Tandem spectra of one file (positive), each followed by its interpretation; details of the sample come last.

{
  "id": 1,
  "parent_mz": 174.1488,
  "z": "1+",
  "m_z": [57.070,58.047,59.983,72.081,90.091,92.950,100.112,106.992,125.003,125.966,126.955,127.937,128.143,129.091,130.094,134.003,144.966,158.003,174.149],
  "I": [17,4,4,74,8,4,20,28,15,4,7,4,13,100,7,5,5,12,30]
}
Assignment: Assigned ions: 129.091 C7H13O2+, 100.112 C6H14N+, 72.081 C4H10N+, 57.070 C4H9+. Ion C9H20NO2+, likely [M+H]+ of C9H19NO2; structure open. Elutes at 1.1 min.
Candidates for C9H19NO2 [M+H]+, with the chance of each: 9% 2-(dimethylamino)ethyl 3-methylbutanoate, CC(C)CC(=O)OCCN(C)C; 5% 2-(dimethylamino)ethyl 2-methylbutanoate, CCC(C)C(=O)OCCN(C)C; 4% 2-(ethylamino)ethyl 3-methylbutanoate, CCNCCOC(=O)CC(C)C; 4% 1-(dimethylamino)ethyl pentanoate, CCCCC(=O)OC(C)N(C)C; 78% other

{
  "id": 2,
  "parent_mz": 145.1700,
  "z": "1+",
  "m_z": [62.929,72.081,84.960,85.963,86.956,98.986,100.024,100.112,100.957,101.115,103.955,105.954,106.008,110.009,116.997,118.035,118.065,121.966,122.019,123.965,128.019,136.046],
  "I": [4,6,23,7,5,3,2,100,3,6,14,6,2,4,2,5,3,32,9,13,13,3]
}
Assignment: Main product ions: 100.112 C6H14N+, 72.081 C4H10N+. Ion C8H21N2+, likely [M+H]+ of C8H20N2; structure open. Likely class: Organonitrogen compounds. Elutes at 2.0 min.
Candidates for C8H20N2 [M+H]+, with the chance of each: 27% N,N'-diethylbutane-1,4-diamine, CCNCCCCNCC; 73% other

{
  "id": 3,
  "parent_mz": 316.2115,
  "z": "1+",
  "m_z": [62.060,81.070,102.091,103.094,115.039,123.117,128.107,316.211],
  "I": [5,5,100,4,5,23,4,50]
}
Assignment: Fragment formulas: 123.117 C9H15+, 115.039 C5H7O3+, 102.091 C5H12NO+. Ion C16H30NO5+, likely [M+H]+ of C16H29NO5; structure open. Elutes at 2.1 min.
Candidates for C16H29NO5 [M+H]+, with the chance of each: 11% COC(=O)CCC(=O)OCCN1C(C)(C)CC(O)CC1(C)C; 3% CC1(C)CC(OC(=O)CCCC(=O)O)CC(C)(C)N1CCO (in silico); 3% COC(=O)CCC(=O)OC1CC(C)(C)N(CCO)C(C)(C)C1 (in silico); 83% other

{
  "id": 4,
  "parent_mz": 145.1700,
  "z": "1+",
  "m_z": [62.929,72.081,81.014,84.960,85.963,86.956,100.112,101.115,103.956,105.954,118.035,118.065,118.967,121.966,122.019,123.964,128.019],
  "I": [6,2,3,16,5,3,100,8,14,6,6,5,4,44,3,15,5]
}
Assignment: Ion C8H21N2+, likely [M+H]+ of C8H20N2; structure open. Elutes at 2.7 min.
Candidates for C8H20N2 [M+H]+, with the chance of each: 27% N,N'-diethylbutane-1,4-diamine, CCNCCCCNCC; 73% other

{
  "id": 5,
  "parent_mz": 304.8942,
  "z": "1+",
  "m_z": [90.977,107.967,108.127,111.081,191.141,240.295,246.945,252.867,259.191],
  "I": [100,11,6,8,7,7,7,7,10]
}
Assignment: Not annotated. Elutes at 2.8 min.

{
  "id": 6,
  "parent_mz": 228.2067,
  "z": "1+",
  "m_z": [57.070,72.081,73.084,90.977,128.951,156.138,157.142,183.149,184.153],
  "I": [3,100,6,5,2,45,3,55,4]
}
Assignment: Composition C12H26N3O+; not identified further. Elutes at 3.2 min.

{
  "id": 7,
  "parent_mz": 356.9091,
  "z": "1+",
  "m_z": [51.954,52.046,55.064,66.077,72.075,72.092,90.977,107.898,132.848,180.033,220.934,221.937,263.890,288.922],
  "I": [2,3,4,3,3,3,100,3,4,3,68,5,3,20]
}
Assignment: Unassigned. Elutes at 3.2 min.

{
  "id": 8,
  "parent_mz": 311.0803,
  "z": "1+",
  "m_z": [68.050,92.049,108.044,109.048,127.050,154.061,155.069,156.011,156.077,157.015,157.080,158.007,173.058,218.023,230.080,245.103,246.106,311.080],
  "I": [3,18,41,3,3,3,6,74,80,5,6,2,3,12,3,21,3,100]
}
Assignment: Putatively Sulfadimethoxine (C12H14N4O4S, [M+H]+): COc1cc(NS(=O)(=O)c2ccc(N)cc2)nc(OC)n1 Alternative with the same formula: Sulfadoxine (COc1ncnc(NS(=O)(=O)c2ccc(N)cc2)c1OC). Elutes at 3.4 min.

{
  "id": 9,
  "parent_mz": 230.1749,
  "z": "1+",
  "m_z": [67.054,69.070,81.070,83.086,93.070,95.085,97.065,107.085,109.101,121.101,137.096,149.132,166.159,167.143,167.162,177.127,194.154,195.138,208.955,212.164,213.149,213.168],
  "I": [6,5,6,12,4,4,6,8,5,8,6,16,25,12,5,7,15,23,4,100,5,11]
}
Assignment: Fragment formulas: 212.164 C12H22NO2+, 195.138 C12H19O2+, 166.159 C11H20N+, 149.132 C11H17+. Ion C12H24NO3+, likely [M+H]+ of C12H23NO3; structure open. Elutes at 3.5 min.
Candidates for C12H23NO3 [M+H]+, with the chance of each: 21% 12-amino-12-oxododecanoic acid, NC(=O)CCCCCCCCCCC(=O)O (in silico); 79% other

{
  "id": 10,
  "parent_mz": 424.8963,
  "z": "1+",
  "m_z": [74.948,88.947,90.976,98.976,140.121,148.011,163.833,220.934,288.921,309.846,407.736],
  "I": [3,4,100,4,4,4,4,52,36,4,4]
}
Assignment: Unassigned. Elutes at 3.7 min.

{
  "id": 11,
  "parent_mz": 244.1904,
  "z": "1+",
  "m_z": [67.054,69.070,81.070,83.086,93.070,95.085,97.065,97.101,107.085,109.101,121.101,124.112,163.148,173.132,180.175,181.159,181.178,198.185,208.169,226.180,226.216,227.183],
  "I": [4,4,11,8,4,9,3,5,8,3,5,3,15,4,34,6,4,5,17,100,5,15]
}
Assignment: Main product ions: 226.180 C13H24NO2+, 208.169 C13H22NO+, 180.175 C12H22N+, 163.148 C12H19+, 95.085 C7H11+, 81.070 C6H9+. Ion C13H26NO3+, likely [M+H]+ of C13H25NO3; structure open. Elutes at 3.8 min.
Candidates for C13H25NO3 [M+H]+, with the chance of each: 21% 13-amino-13-oxotridecanoic acid, NC(=O)CCCCCCCCCCCC(=O)O (in silico); 79% other

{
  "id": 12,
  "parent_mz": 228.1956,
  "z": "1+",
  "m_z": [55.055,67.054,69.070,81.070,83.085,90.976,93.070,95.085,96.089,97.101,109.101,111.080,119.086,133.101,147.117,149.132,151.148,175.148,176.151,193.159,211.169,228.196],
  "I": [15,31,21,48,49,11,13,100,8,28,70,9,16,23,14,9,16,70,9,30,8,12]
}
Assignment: Fragments: 175.148 C13H19+, 109.101 C8H13+, 95.085 C7H11+, 83.085 C6H11+. Composition C13H26NO2+; not identified further. Elutes at 4.1 min.

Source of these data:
Mass spectrometer: Q Exactive
Run type: blank
Title: Mice GI lumen contents
MassIVE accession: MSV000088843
